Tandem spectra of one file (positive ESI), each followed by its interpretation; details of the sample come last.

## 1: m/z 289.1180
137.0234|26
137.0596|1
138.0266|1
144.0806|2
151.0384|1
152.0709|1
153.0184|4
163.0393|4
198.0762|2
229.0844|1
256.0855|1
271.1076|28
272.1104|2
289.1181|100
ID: Ion formula C15H17N2O4+; adduct and structure open. It comes off at 155 s.
Assigned peaks: 137.0234 = C7H5O3+; 144.0806 = C10H10N+; 153.0184 = C7H5O4+; 163.0393 = C9H7O3+; 198.0762 = C9H12NO4+ loss of C6H5N; 271.1076 = C15H15N2O3+ loss of H2O; 289.1181 = precursor

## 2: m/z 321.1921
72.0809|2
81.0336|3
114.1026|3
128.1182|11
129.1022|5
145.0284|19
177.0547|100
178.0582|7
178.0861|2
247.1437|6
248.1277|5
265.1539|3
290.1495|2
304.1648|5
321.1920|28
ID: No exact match. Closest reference: Feruloyl agmatine, COc1cc(C=CC(=O)NCCCCN=C(N)N)ccc1O ([M+H]+ 307.1765), shifted by +14.0157 (+CH2). Ion C16H25N4O3+, neutral C16H24N4O3. Treat the relationship as a lead only. It comes off at 156 s.
Assigned peaks: 114.1026 = C5H12N3+; 128.1182 = C6H14N3+; 129.1022 = C6H13N2O+; 145.0284 = C9H5O2+; 177.0547 = C10H9O3+; 247.1437 = C14H19N2O2+ loss of C2H6N2O; 248.1277 = C14H18NO3+ loss of C2H7N3; 290.1495 = C15H20N3O3+ loss of CH5N; 304.1648 = C16H22N3O3+ loss of NH3; 321.1920 = precursor

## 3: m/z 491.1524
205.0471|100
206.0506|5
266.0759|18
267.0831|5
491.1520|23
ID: Ion C22H28NaO11+, likely [M+Na]+ of C22H28O11; structure open. It comes off at 157 s.
Assigned peaks: 205.0471 = C9H10NaO4+; 266.0759 = C11H15NaO6+•; 267.0831 = C11H16NaO6+; 491.1520 = precursor
Possible structures for C22H28O11 [M+Na]+ (probability): COc1cc(C(=O)C(CO)Oc2c(OC)cc(C(O)C(O)CO)cc2OC)cc(OC)c1O (in silico): 0.19; something else: 0.81

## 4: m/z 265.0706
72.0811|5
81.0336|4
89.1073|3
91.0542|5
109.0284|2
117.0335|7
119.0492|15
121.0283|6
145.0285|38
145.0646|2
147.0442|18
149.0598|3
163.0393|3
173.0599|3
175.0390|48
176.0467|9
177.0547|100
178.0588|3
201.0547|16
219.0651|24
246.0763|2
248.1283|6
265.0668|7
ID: Ion formula C13H13O6+; adduct and structure open. It comes off at 158 s.
Assigned peaks: 81.0336 = C5H5O+; 91.0542 = C7H7+; 117.0335 = C8H5O+; 119.0492 = C8H7O+; 121.0283 = C7H5O2+; 145.0285 = C9H5O2+; 147.0442 = C9H7O2+; 175.0390 = C10H7O3+ loss of C3H6O3; 177.0547 = C10H9O3+ loss of C3H4O3; 201.0547 = C12H9O3+ loss of CH2O2 + H2O; 219.0651 = C12H11O4+ loss of CH2O2

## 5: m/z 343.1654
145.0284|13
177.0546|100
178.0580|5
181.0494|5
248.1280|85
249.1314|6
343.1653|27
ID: Ion C19H23N2O4+, likely [M+H]+ of C19H22N2O4; structure open. It comes off at 155 s.
Assigned peaks: 145.0284 = C9H5O2+; 177.0546 = C10H9O3+; 181.0494 = C9H9O4+; 248.1280 = C14H18NO3+ loss of C5H5NO; 343.1653 = precursor

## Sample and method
Source given for the study: C57BL/6N
Instrument: Q Exactive
Latitude and longitude as deposited: 42.06 N, 87.67 W
Time: post stress
Extract: methanol-water (1:1)
Method: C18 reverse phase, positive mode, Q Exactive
Material: rodent bedding
Data set: ONR Primary - Stool
